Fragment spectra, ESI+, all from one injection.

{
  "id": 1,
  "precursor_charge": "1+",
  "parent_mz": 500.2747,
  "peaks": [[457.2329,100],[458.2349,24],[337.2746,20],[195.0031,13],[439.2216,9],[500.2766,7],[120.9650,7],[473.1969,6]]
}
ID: Ion C23H44NNaO7P+, likely [M+Na]+ of C23H44NO7P; structure open. Likely class: Glycerophospholipids. Confidence 1.00. Eluted at 6.8 min.
Peak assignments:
  195.0031 C3H9NaO6P+
  337.2746 C21H37O3+
  439.2216 C21H37NaO6P+ (C2H7NO lost)
  457.2329 C21H39NaO7P+ (C2H5N lost)
  500.2766 C23H44NNaO7P+ (precursor)

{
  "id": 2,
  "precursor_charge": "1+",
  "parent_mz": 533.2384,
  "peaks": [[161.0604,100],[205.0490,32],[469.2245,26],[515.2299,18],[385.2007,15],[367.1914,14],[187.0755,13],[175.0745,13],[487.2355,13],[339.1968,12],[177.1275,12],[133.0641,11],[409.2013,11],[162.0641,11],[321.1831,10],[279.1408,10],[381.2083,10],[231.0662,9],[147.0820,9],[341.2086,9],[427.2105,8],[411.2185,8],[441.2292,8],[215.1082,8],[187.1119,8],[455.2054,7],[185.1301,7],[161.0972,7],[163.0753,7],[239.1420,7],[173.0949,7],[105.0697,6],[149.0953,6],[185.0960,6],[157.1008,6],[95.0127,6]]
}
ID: Ion C28H37O10+, likely [M+H]+ of C28H36O10; structure open. Confidence 0.97. Eluted at 4.2 min.
Ranked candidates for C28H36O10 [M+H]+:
  Nomilinic acid, CC(=O)OC(CC(=O)O)C1(C)C(C(C)(C)O)CC(=O)C2(C)C1CCC1(C)C(c3ccoc3)OC(=O)C3OC312, p=0.41
  CC(=O)OC1CC(=O)OCC12C(C(C)(C)O)CC(O)C1(C)C2CCC2(C)C(c3ccoc3)OC(=O)C3OC321, p=0.03
  CC(=O)OC1CC2C(C)(C)OC(=O)CC(O)C2(C)C2C(O)CC3(C)C(c4ccoc4)OC(=O)C4OC43C12C, p=0.03
  CC(=O)OC1CC(=O)OC(C)(C)C2C(O)C(O)C3(C)C(CCC4(C)C(c5ccoc5)OC(=O)C5OC543)C12C (in silico), p=0.03
  CC(=O)OC(C)(C)C1C(=O)CC2(C)C(CCC3(C)C(c4ccoc4)OC(=O)C4OC432)C1(C)C(O)CC(=O)O, p=0.03
  something else, p=0.47
Peak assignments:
  95.0127 C5H3O2+
  105.0697 C8H9+
  133.0641 C9H9O+
  157.1008 C12H13+
  161.0604 C10H9O2+
  161.0972 C11H13O+
  163.0753 C10H11O2+
  177.1275 C12H17O+
  185.0960 C13H13O+
  187.0755 C12H11O2+
  187.1119 C13H15O+
  205.0490 C11H9O4+
  231.0662 C13H11O4+
  339.1968 C22H27O3+
  367.1914 C23H27O4+
  385.2007 C23H29O5+
  409.2013 C25H29O5+
  411.2185 C25H31O5+
  441.2292 C26H33O6+ (C2H4O4 lost)
  455.2054 C26H31O7+ (C2H6O3 lost)
  469.2245 C27H33O7+ (CH2O2 + H2O lost)
  515.2299 C28H35O9+ (H2O lost)

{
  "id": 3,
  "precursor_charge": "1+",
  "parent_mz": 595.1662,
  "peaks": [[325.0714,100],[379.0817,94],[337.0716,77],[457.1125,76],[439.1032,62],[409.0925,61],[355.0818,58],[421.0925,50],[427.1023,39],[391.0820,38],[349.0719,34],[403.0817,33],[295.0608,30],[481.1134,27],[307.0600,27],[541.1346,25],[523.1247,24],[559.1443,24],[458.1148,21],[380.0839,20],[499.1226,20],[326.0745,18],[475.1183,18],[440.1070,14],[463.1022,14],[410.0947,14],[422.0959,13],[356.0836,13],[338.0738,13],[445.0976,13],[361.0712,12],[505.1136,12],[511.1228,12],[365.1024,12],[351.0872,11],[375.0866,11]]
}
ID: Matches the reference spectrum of Vicenin 2. Formula C27H30O15, ion [M+H]+, structure O=c1cc(-c2ccc(O)cc2)oc2c(C3OC(CO)C(O)C(O)C3O)c(O)c(C3OC(CO)C(O)C(O)C3O)c(O)c12. The isomer 5,7-dihydroxy-3-(4-hydroxyphenyl)-6,8-bis[3,4,5-trihydroxy-6-(hydroxymethyl)oxan-2-yl]chromen-4-one (O=c1c(-c2ccc(O)cc2)coc2c(C3OC(CO)C(O)C(O)C3O)c(O)c(C3OC(CO)C(O)C(O)C3O)c(O)c12) fits about as well. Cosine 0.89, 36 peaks. Eluted at 3.3 min.
Peak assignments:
  295.0608 C17H11O5+
  307.0600 C18H11O5+
  325.0714 C18H13O6+
  337.0716 C19H13O6+
  351.0872 C20H15O6+
  355.0818 C19H15O7+
  365.1024 C21H17O6+
  427.1023 C22H19O9+
  457.1125 C23H21O10+
  463.1022 C25H19O9+
  481.1134 C25H21O10+
  499.1226 C25H23O11+ (C2H8O4 lost)
  511.1228 C26H23O11+ (CH8O4 lost)
  523.1247 C27H23O11+ (H8O4 lost)
  541.1346 C27H25O12+ (3 H2O lost)
  559.1443 C27H27O13+ (2 H2O lost)

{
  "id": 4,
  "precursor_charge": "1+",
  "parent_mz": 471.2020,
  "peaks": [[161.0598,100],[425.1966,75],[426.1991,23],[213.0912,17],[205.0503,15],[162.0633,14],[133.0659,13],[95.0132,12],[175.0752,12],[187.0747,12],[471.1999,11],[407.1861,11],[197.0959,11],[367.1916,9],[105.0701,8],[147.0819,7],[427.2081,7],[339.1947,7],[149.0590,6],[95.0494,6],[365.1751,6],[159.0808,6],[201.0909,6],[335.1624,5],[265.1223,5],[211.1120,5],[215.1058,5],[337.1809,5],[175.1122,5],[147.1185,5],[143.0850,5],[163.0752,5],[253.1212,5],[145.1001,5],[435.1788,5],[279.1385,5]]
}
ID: C26H30O8, [M+H]+: Limonin or an isomer (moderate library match). CC1(C)OC2CC(=O)OCC23C1CC(=O)C1(C)C3CCC2(C)C(c3ccoc3)OC(=O)C3OC321. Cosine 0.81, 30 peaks. Eluted at 3.8 min.
Peak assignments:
  95.0132 C5H3O2+
  95.0494 C6H7O+
  105.0701 C8H9+
  133.0659 C9H9O+
  143.0850 C11H11+
  159.0808 C11H11O+
  161.0598 C10H9O2+
  175.0752 C11H11O2+
  175.1122 C12H15O+
  187.0747 C12H11O2+
  197.0959 C14H13O+
  205.0503 C11H9O4+
  213.0912 C14H13O2+
  265.1223 C18H17O2+
  365.1751 C23H25O4+
  367.1916 C23H27O4+
  407.1861 C25H27O5+ (CH2O2 + H2O lost)
  425.1966 C25H29O6+ (CH2O2 lost)
  471.1999 C26H31O8+ (precursor)

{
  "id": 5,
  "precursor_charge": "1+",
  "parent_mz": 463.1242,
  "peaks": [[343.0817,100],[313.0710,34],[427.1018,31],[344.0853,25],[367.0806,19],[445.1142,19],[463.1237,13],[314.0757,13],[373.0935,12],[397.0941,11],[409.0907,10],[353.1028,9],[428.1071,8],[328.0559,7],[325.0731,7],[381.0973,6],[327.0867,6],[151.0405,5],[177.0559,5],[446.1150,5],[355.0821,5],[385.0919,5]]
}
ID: [M+H]+ of C22H22O11. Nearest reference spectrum Scoparin, COc1cc(-c2cc(=O)c3c(O)cc(O)c(C4OC(CO)C(O)C(O)C4O)c3o2)ccc1O; the fit is partial, so an isomer is as likely. Ambiguous: Isoscoparin (COc1cc(-c2cc(=O)c3c(O)c(C4OC(CO)C(O)C(O)C4O)c(O)cc3o2)ccc1O) fits too. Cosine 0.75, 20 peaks. Eluted at 3.9 min.
Peak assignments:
  313.0710 C17H13O6+
  343.0817 C18H15O7+
  353.1028 C20H17O6+
  355.0821 C19H15O7+
  367.0806 C20H15O7+ (C2H8O4 lost)
  373.0935 C19H17O8+ (C3H6O3 lost)
  381.0973 C21H17O7+ (CH6O4 lost)
  385.0919 C20H17O8+ (C2H6O3 lost)
  427.1018 C22H19O9+ (2 H2O lost)
  445.1142 C22H21O10+ (H2O lost)
  463.1237 C22H23O11+ (precursor)

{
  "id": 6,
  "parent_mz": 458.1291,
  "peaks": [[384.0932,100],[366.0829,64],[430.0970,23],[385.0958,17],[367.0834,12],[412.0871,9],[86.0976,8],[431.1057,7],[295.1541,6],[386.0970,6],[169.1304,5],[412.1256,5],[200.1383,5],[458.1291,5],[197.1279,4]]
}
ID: Unknown. Eluted at 3.7 min.

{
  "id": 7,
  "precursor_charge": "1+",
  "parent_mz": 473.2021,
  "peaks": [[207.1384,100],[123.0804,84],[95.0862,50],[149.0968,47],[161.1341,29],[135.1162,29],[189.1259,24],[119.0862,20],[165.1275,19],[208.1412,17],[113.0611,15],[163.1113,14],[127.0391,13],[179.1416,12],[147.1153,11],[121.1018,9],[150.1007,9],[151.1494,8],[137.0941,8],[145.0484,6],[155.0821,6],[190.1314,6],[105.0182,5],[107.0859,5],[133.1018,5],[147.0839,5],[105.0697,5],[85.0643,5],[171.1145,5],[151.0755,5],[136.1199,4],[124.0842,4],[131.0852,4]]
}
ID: Ion C22H33O11+, likely [M+H]+ of C22H32O11; structure open. Confidence 0.91. Eluted at 3.7 min.
Peak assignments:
  85.0643 C5H9O+
  95.0862 C7H11+
  105.0182 C3H5O4+
  105.0697 C8H9+
  107.0859 C8H11+
  119.0862 C9H11+
  121.1018 C9H13+
  123.0804 C8H11O+
  127.0391 C6H7O3+
  131.0852 C10H11+
  133.1018 C10H13+
  135.1162 C10H15+
  149.0968 C10H13O+
  151.0755 C9H11O2+
  151.1494 C11H19+
  163.1113 C11H15O+
  165.1275 C11H17O+
  207.1384 C13H19O2+

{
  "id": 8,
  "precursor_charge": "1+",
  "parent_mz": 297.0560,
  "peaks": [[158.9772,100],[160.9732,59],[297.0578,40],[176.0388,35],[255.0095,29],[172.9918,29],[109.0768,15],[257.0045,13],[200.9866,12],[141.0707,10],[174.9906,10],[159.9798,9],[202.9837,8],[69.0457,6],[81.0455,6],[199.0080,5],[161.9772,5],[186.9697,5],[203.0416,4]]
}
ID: Best structure, with high confidence: imazalil, C=CCOC(Cn1ccnc1)c1ccc(Cl)cc1Cl (C14H14Cl2N2O, [M+H]+). Confidence 1.00. Eluted at 5.0 min.
Ranked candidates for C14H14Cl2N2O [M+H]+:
  imazalil, C=CCOC(Cn1ccnc1)c1ccc(Cl)cc1Cl, p=1.00
  something else, p=0.00
Peak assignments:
  69.0457 C3H5N2+
  81.0455 C4H5N2+ from *Cn1ccnc1
  109.0768 C6H9N2+
  141.0707 C11H9+
  158.9772 C7H5Cl2+
  172.9918 C8H7Cl2+
  176.0388 C11H9Cl+•
  199.0080 C10H9Cl2+ (C4H6N2O lost)
  200.9866 C9H7Cl2O+ (C5H8N2 lost)
  255.0095 C11H9Cl2N2O+ (C3H6 lost)
  297.0578 C14H15Cl2N2O+ (precursor)

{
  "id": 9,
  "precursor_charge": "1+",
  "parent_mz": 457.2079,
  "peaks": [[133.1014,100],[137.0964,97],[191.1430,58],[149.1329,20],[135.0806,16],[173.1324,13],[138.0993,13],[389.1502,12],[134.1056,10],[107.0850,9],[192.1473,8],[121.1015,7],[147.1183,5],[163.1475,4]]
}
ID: Ion C22H33O10+, likely [M+H]+ of C22H32O10; structure open. Likely class: Fatty Acyls. Confidence 0.95. Eluted at 4.3 min.
Ranked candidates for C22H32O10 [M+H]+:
  CC1=CC(=O)CC(C)(C)C1C=CC(C)OC1OC(COC(=O)CC(=O)O)C(O)C(O)C1O (in silico), p=0.21
  something else, p=0.79
Peak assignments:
  107.0850 C8H11+
  121.1015 C9H13+
  133.1014 C10H13+
  135.0806 C9H11O+
  137.0964 C9H13O+
  149.1329 C11H17+
  163.1475 C12H19+
  173.1324 C13H17+
  191.1430 C13H19O+

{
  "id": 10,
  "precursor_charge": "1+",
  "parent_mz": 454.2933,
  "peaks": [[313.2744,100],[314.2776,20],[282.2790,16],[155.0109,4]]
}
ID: Lipid: LPE 16:0 (C21H44NO7P, [M+H]+). Eluted at 6.9 min.
Peak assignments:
  155.0109 C3H8O5P+
  282.2790 C18H36NO+
  313.2744 C19H37O3+

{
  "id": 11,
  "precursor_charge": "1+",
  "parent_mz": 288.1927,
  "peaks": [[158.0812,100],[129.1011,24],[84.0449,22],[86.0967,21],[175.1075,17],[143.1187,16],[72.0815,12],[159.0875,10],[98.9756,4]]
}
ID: Ion C13H26N3O4+, likely [M+H]+ of C13H25N3O4; structure open. Confidence 0.98. Eluted at 2.6 min.
Peak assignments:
  72.0815 C4H10N+
  84.0449 C4H6NO+
  86.0967 C5H12N+
  143.1187 C7H15N2O+
  158.0812 C7H12NO3+
  175.1075 C7H15N2O3+

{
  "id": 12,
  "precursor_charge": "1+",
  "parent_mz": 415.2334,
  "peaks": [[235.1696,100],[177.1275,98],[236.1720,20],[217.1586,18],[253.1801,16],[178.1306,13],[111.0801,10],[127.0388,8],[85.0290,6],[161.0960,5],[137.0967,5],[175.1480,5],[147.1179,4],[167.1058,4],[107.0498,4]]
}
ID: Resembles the [M+H-H2O]+ spectrum of a known compound (CC(=O)CCC1=C(C)C(OC2OC(CO)C(O)C(O)C2O)C(O)CC1(C)C, m/z 371.2064); the precursor differs by +C2H4O. That gives C21H35O8+. The scaffold is a hypothesis. Eluted at 3.7 min.
Peak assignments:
  85.0290 C4H5O2+
  111.0801 C7H11O+
  127.0388 C6H7O3+
  137.0967 C9H13O+
  147.1179 C11H15+
  161.0960 C11H13O+
  177.1275 C12H17O+
  217.1586 C15H21O+
  235.1696 C15H23O2+
  253.1801 C15H25O3+

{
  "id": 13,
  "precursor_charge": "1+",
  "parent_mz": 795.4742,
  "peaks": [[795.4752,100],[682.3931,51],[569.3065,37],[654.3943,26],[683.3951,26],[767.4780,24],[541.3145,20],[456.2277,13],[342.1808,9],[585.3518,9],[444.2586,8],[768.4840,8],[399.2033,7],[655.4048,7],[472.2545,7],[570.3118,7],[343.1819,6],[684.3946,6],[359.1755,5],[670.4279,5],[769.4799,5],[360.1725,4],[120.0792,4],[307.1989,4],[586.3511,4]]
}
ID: Ion C41H63N8O8+, likely [M+H]+ of C41H62N8O8; structure open. Likely class: Carboxylic acids and derivatives. Confidence 0.98. Eluted at 6.1 min.
Ranked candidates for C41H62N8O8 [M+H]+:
  CC(C)CC1N=C(O)C(CC(C)C)N=C(O)C(CC(C)C)N=C(O)CN=C(O)CN=C(O)C(Cc2ccccc2)N=C(O)C2CCCN2C(=O)C2CCCN2C1=O, p=0.20
  CCC(C)C1N=C(O)C(CC(C)C)N=C(O)C(CC(C)C)N=C(O)CN=C(O)CN=C(O)C(Cc2ccccc2)N=C(O)C2CCCN2C(=O)C2CCCN2C1=O (in silico), p=0.05
  CCC(C)C1N=C(O)C(CC(C)C)N=C(O)CN=C(O)CN=C(O)C(Cc2ccccc2)N=C(O)C2CCCN2C(=O)C2CCCN2C(=O)C(CC(C)C)N=C1O (in silico), p=0.05
  CCC(C)C1N=C(O)CN=C(O)CN=C(O)C(Cc2ccccc2)N=C(O)C2CCCN2C(=O)C2CCCN2C(=O)C(CC(C)C)N=C(O)C(CC(C)C)N=C1O (in silico), p=0.03
  something else, p=0.67
Peak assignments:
  359.1755 C23H23N2O2+
  541.3145 C28H41N6O5+
  569.3065 C24H41N8O8+
  585.3518 C29H45N8O5+
  655.4048 C34H53N7O6+•
  670.4279 C35H56N7O6+
  682.3931 C35H52N7O7+
  683.3951 C39H51N6O5+
  684.3946 C34H52N8O7+•
  795.4752 C41H63N8O8+ (precursor)

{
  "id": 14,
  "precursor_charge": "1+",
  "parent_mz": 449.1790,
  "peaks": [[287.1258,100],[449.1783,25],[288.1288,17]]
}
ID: Ion C21H30NaO9+, likely [M+Na]+ of C21H30O9; structure open. Confidence 0.93. Eluted at 3.8 min.
Peak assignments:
  287.1258 C15H20NaO4+
  449.1783 C21H30NaO9+ (precursor)

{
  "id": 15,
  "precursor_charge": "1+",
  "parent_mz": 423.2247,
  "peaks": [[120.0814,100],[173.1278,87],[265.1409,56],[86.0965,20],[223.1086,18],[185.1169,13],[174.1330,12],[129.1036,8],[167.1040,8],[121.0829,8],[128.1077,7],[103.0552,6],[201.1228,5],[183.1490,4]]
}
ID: Ion C20H31N4O6+, likely [M+H]+ of C20H30N4O6; structure open. Confidence 0.98. Eluted at 3.6 min.
Peak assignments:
  86.0965 C5H12N+
  103.0552 C8H7+
  120.0814 C8H10N+
  128.1077 C7H14NO+
  173.1278 C8H17N2O2+
  183.1490 C10H19N2O+
  185.1169 C10H17O3+
  201.1228 C9H17N2O3+
  223.1086 C11H15N2O3+
  265.1409 C10H21N2O6+

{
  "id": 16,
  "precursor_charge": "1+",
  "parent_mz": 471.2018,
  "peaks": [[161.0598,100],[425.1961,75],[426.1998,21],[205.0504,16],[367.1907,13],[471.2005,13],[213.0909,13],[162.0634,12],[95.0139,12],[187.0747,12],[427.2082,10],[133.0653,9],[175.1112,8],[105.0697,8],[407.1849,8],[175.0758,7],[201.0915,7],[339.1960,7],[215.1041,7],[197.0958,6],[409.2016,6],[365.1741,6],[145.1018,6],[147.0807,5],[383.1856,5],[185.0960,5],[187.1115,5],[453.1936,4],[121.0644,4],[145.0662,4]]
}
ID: Tentative: Limonin (C26H30O8, [M+H]+), CC1(C)OC2CC(=O)OCC23C1CC(=O)C1(C)C3CCC2(C)C(c3ccoc3)OC(=O)C3OC321, or a close isomer. Eluted at 5.5 min.
Peak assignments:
  95.0139 C5H3O2+
  105.0697 C8H9+
  121.0644 C8H9O+
  133.0653 C9H9O+
  145.1018 C11H13+
  147.0807 C10H11O+
  161.0598 C10H9O2+
  175.0758 C11H11O2+
  175.1112 C12H15O+
  187.1115 C13H15O+
  197.0958 C14H13O+
  205.0504 C11H9O4+
  213.0909 C14H13O2+
  339.1960 C22H27O3+
  365.1741 C23H25O4+
  367.1907 C23H27O4+
  407.1849 C25H27O5+ (CH2O2 + H2O lost)
  409.2016 C25H29O5+ (CH2O3 lost)
  425.1961 C25H29O6+ (CH2O2 lost)
  471.2005 C26H31O8+ (precursor)

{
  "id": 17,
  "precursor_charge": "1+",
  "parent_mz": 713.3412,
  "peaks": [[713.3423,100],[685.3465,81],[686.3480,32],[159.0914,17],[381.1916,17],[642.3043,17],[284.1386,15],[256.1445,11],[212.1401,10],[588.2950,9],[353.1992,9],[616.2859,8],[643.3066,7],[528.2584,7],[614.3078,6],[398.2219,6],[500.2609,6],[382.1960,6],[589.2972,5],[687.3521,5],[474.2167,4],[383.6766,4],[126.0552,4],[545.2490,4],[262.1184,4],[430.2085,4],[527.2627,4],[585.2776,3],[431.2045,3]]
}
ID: Ion C37H45N8O7+, likely [M+H]+ of C37H44N8O7; structure open. Confidence 0.98. Eluted at 4.8 min.
Ranked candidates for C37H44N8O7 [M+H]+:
  CC1NC(=O)CNC(=O)CNC(=O)C(Cc2ccccc2)NC(=O)C(Cc2c[nH]c3ccccc23)NC(=O)C2CCCN2C(=O)C2CCCN2C1=O (in silico), p=0.21
  something else, p=0.79
Peak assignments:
  126.0552 C6H8NO2+
  159.0914 C10H11N2+
  212.1401 C10H18N3O2+
  256.1445 C15H18N3O+
  262.1184 C13H16N3O3+
  284.1386 C14H16N6O+•
  353.1992 C22H27NO3+•
  430.2085 C21H28N5O5+
  431.2045 C20H27N6O5+
  527.2627 C26H35N6O6+
  528.2584 C25H34N7O6+
  545.2490 C24H33N8O7+
  585.2776 C27H37N8O7+
  614.3078 C33H40N7O5+ (C4H5NO2 lost)
  642.3043 C34H40N7O6+ (C3H5NO lost)
  685.3465 C36H45N8O6+ (CO lost)
  713.3423 C37H45N8O7+ (precursor)

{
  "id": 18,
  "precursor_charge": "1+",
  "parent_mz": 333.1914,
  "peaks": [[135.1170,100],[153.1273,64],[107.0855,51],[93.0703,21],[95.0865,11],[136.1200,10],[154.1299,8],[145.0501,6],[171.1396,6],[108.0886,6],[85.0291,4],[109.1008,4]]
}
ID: Ion C16H29O7+, likely [M+H]+ of C16H28O7; structure open. Confidence 0.89. Eluted at 4.0 min.
Peak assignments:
  85.0291 C4H5O2+
  93.0703 C7H9+
  95.0865 C7H11+
  107.0855 C8H11+
  109.1008 C8H13+
  135.1170 C10H15+
  145.0501 C6H9O4+
  153.1273 C10H17O+

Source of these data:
Source given for the study: food metagenome
Mass spectrometer: maXis
This injection: material: Orange_raw; method: C18 reverse phase UHPLC, ESI positive, Bruker maXis impact HD; extract: ethanol-water (19:1); food category: food_source_plant; setting: solid material, frozen
Study: GFOP - Food - Beverage - Data set 1
MassIVE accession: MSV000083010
